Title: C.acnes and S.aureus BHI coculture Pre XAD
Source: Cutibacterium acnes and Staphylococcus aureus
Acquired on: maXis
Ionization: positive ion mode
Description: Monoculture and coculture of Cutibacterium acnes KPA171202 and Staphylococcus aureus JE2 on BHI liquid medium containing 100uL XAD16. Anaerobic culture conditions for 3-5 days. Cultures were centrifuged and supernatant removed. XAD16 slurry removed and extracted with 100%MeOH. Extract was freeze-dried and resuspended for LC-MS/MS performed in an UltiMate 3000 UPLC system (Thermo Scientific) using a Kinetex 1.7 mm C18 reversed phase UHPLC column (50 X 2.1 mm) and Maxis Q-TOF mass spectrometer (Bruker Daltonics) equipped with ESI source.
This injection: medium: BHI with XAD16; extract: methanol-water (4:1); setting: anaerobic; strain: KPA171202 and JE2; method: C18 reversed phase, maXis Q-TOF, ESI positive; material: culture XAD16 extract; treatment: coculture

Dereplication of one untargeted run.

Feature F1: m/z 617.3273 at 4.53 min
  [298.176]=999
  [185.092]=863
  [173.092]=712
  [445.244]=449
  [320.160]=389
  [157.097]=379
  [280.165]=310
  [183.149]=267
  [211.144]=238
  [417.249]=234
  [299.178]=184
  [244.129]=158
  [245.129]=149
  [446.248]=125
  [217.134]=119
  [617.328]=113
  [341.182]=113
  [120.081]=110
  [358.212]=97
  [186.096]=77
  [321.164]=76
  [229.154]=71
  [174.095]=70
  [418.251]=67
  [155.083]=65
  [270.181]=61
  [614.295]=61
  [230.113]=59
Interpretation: Ion formula C30H45N6O8+; adduct and structure open. Likely class: Polypeptides. Confidence 0.98.
Fragment ions: 617.328 = precursor; 445.244 = C23H33N4O5+; 358.212 = C20H28N3O3+; 341.182 = C15H25N4O5+; 320.160 = C16H22N3O4+; 298.176 = C14H24N3O4+; 280.165 = C14H22N3O3+; 270.181 = C13H24N3O3+; 245.129 = C14H17N2O2+; 244.129 = C10H18N3O4+; 230.113 = C9H16N3O4+; 229.154 = C11H21N2O3+; 217.134 = C13H17N2O+; 211.144 = C11H19N2O2+; 185.092 = C8H13N2O3+; 183.149 = C10H19N2O+; 173.092 = C7H13N2O3+; 157.097 = C7H13N2O2+; 120.081 = C8H10N+

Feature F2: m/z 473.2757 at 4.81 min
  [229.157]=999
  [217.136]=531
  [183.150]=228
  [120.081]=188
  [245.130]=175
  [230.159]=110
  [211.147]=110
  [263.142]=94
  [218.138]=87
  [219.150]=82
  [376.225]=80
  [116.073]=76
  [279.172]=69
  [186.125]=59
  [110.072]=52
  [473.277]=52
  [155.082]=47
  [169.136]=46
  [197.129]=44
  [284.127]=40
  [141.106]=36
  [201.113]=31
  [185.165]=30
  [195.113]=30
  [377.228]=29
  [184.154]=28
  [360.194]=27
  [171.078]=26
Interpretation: C25H37N4O5+; most likely C25H36N4O5 as [M+H]+. No structure assigned. Likely class: Polypeptides. Confidence 0.95.
Fragment ions: 473.277 = precursor; 263.142 = C19H19O+; 229.157 = C14H19N3+•; 219.150 = C13H19N2O+; 197.129 = C10H17N2O2+; 183.150 = C10H19N2O+; 155.082 = C7H11N2O2+; 120.081 = C8H10N+; 110.072 = C5H8N3+
Ranked candidates for C25H36N4O5 [M+H]+: CCC(C)C(NC(=O)C1CCCN1C(=O)C(Cc1ccccc1)NC(=O)C1CCCN1)C(=O)O (in silico): 11%; CC(C)CC(NC(=O)C1CCCN1C(=O)C(Cc1ccccc1)NC(=O)C1CCCN1)C(=O)O (in silico): 6%; not listed: 83%

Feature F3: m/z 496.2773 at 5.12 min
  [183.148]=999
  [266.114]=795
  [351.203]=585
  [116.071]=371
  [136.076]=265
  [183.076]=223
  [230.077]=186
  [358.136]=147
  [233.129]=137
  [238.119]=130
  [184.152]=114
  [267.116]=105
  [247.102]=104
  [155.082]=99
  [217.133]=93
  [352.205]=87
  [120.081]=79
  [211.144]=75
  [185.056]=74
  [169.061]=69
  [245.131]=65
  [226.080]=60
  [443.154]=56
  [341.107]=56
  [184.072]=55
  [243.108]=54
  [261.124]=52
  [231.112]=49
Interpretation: C23H38N5O7+; most likely C23H37N5O7 as [M+H]+. No structure assigned. Likely class: Polypeptides. Confidence 0.98.
Fragment ions: 358.136 = C13H20N5O7+; 351.203 = C17H27N4O4+; 266.114 = C12H16N3O4+; 261.124 = C14H17N2O3+; 243.108 = C9H15N4O4+; 238.119 = C11H16N3O3+; 233.129 = C13H17N2O2+; 231.112 = C13H15N2O2+; 230.077 = C8H12N3O5+; 217.133 = C13H17N2O+; 211.144 = C11H19N2O2+; 185.056 = C7H9N2O4+; 184.072 = C7H10N3O3+; 183.148 = C10H19N2O+; 183.076 = C8H11N2O3+; 169.061 = C7H9N2O3+; 155.082 = C7H11N2O2+; 136.076 = C8H10NO+; 120.081 = C8H10N+; 116.071 = C5H10NO2+
Ranked candidates for C23H37N5O7 [M+H]+: CCC(C)C(NC(=O)C1CCCN1C(=O)CNC(=O)C1CCC(=O)N1)C(=O)NC(C(=O)O)C(C)C (in silico): 8%; CC(C)CC(NC(=O)C1CCCN1C(=O)CNC(=O)C1CCC(=O)N1)C(=O)NC(C(=O)O)C(C)C (in silico): 5%; not listed: 87%

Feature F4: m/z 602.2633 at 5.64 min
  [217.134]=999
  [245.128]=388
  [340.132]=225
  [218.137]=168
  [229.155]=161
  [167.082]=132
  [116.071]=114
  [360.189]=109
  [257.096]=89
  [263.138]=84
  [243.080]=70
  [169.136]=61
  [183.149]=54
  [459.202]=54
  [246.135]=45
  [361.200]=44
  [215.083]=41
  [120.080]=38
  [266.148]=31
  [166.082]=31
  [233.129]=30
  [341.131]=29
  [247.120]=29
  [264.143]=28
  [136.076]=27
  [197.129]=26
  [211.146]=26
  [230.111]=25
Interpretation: C29H40N5O7S+; most likely C29H39N5O7S as [M+H]+. No structure assigned. Confidence 0.95.
Fragment ions: 459.202 = C26H27N4O4+; 340.132 = C15H22N3O4S+; 245.128 = C14H17N2O2+; 229.155 = C11H21N2O3+; 217.134 = C13H17N2O+; 183.149 = C10H19N2O+; 167.082 = C8H11N2O2+; 116.071 = C5H10NO2+
Ranked candidates for C29H39N5O7S [M+H]+: CSCCC(NC(=O)C1CCC(=O)N1)C(=O)N1CCCC1C(=O)NC(Cc1ccccc1)C(=O)N1CCCC1C(=O)O (in silico): 22%; not listed: 78%

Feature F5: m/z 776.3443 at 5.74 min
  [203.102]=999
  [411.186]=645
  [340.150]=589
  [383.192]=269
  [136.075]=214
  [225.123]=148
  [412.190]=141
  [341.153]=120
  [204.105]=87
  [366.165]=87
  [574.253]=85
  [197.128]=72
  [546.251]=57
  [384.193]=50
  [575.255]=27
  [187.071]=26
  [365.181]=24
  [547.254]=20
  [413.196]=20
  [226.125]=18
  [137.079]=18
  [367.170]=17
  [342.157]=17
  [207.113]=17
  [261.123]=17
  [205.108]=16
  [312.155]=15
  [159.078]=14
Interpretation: C35H50N7O13+; most likely C35H49N7O13 as [M+H]+. No structure assigned. Likely class: Polypeptides. Confidence 0.96.
Fragment ions: 366.165 = C17H24N3O6+; 225.123 = C11H17N2O3+; 203.102 = C8H15N2O4+; 197.128 = C10H17N2O2+; 136.075 = C8H10NO+
Ranked candidates for C35H49N7O13 [M+H]+: CC(C)CC(NC(=O)C1CCC(=O)N1)C(=O)NC(CC(=O)O)C(=O)NC(C)C(=O)NC(Cc1ccc(O)cc1)C(=O)N1CCCC1C(=O)NC(CO)C(=O)O (in silico): 10%; not listed: 90%

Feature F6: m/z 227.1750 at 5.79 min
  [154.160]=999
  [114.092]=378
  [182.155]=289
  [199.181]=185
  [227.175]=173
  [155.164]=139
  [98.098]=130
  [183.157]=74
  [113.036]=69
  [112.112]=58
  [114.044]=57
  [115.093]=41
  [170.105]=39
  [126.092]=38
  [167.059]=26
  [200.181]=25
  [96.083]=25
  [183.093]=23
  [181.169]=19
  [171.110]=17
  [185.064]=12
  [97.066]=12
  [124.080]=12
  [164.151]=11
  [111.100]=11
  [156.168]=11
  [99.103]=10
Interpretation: C12H23N2O2+; most likely C12H22N2O2 as [M+H]+. No structure assigned. Confidence 0.98.
Fragment ions: 227.175 = precursor; 199.181 = C11H23N2O+ loss of CO; 182.155 = C11H20NO+ loss of CH3NO; 154.160 = C10H20N+ loss of C2H3NO2; 114.092 = C6H12NO+; 113.036 = C4H5N2O2+; 112.112 = C7H14N+
Ranked candidates for C12H22N2O2 [M+H]+: Cyclo(L-leucyl-leucyl), CC(C)CC1NC(=O)C(CC(C)C)NC1=O: 49%; Cyclo-(Leu-Ile), CCC(C)C1N=C(O)C(CC(C)C)N=C1O: 6%; cyclo(L-isoleucyl-isoleucyl), CCC(C)C1NC(=O)C(C(C)CC)NC1=O: 5%; not listed: 40%

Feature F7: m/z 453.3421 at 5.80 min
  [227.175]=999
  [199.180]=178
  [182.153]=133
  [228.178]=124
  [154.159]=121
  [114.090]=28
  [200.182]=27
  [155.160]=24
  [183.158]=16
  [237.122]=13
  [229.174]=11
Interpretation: Ion formula C24H45N4O4+; adduct and structure open. Likely class: Carboxylic acids and derivatives. Confidence 1.00.
Fragment ions: 227.175 = C12H23N2O2+; 199.180 = C11H23N2O+; 182.153 = C11H20NO+; 154.159 = C10H20N+

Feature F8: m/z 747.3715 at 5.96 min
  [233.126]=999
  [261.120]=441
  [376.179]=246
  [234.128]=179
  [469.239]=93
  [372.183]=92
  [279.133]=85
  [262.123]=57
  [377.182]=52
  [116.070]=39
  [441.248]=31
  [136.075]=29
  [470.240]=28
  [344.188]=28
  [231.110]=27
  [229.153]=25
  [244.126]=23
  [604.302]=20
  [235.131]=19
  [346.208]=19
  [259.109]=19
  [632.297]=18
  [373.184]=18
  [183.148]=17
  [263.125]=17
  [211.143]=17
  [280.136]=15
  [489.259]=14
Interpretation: C39H51N6O9+; most likely C39H50N6O9 as [M+H]+. No structure assigned. Likely class: Polypeptides. Confidence 0.91.
Fragment ions: 376.179 = C26H22N3+; 279.133 = C14H19N2O4+; 261.120 = C9H17N4O5+

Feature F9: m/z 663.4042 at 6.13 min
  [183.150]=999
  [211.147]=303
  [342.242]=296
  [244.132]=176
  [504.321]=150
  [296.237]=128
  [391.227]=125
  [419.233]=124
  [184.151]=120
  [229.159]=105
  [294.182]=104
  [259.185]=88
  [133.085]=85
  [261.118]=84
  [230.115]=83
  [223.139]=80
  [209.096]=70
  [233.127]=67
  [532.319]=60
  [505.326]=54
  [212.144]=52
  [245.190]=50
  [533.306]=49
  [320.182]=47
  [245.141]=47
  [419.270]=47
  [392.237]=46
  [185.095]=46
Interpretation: C33H55N6O8+; most likely C33H54N6O8 as [M+H]+. No structure assigned. Likely class: Polypeptides. Confidence 0.94.
Fragment ions: 533.306 = C26H41N6O6+; 532.319 = C32H42N3O4+; 504.321 = C31H42N3O3+; 342.242 = C22H32NO2+; 320.182 = C13H26N3O6+; 296.237 = C21H30N+; 294.182 = C15H24N3O3+; 245.190 = C17H25O+; 244.132 = C13H16N4O+•; 229.159 = C16H21O+; 212.144 = C15H18N+; 209.096 = C15H13O+; 185.095 = C13H13O+; 183.150 = C10H19N2O+

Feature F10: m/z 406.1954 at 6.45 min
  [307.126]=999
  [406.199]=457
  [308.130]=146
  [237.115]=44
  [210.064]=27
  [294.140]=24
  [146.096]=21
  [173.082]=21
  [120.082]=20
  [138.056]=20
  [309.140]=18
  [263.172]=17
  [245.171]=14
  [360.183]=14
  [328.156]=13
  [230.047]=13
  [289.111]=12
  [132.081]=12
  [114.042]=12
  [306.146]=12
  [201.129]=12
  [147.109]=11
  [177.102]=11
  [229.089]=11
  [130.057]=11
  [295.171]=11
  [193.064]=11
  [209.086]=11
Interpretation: C18H29N3NaO6+; most likely C18H29N3O6 as [M+Na]+. No structure assigned. Confidence 0.96.
Fragment ions: 406.199 = precursor; 307.126 = C13H20N2NaO5+ loss of C5H9NO

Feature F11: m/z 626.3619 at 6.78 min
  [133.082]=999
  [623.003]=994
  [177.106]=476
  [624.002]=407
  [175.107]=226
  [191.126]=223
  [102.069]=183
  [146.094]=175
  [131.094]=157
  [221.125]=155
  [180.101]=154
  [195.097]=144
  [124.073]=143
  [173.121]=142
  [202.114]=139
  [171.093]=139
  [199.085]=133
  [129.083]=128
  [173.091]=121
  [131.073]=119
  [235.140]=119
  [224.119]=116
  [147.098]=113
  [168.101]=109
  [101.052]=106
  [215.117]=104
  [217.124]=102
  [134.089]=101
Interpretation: Unknown.

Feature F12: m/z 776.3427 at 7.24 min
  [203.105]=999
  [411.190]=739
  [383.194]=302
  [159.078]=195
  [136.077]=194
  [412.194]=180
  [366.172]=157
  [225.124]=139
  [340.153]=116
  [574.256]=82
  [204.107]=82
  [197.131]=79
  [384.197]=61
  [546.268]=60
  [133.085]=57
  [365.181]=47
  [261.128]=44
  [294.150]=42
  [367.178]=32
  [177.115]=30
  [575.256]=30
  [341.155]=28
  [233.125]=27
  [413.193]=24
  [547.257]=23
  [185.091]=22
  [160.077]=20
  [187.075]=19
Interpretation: C35H50N7O13+; most likely C35H49N7O13 as [M+H]+. No structure assigned. Likely class: Polypeptides. Confidence 0.94.
Fragment ions: 574.256 = C32H36N3O7+; 411.190 = C23H27N2O5+; 294.150 = C19H20NO2+; 261.128 = C19H17O+; 225.124 = C11H17N2O3+; 203.105 = C11H13N3O+•; 159.078 = C9H9N3+•
Ranked candidates for C35H49N7O13 [M+H]+: CC(C)CC(NC(=O)C1CCC(=O)N1)C(=O)NC(CC(=O)O)C(=O)NC(C)C(=O)NC(Cc1ccc(O)cc1)C(=O)N1CCCC1C(=O)NC(CO)C(=O)O (in silico): 10%; not listed: 90%
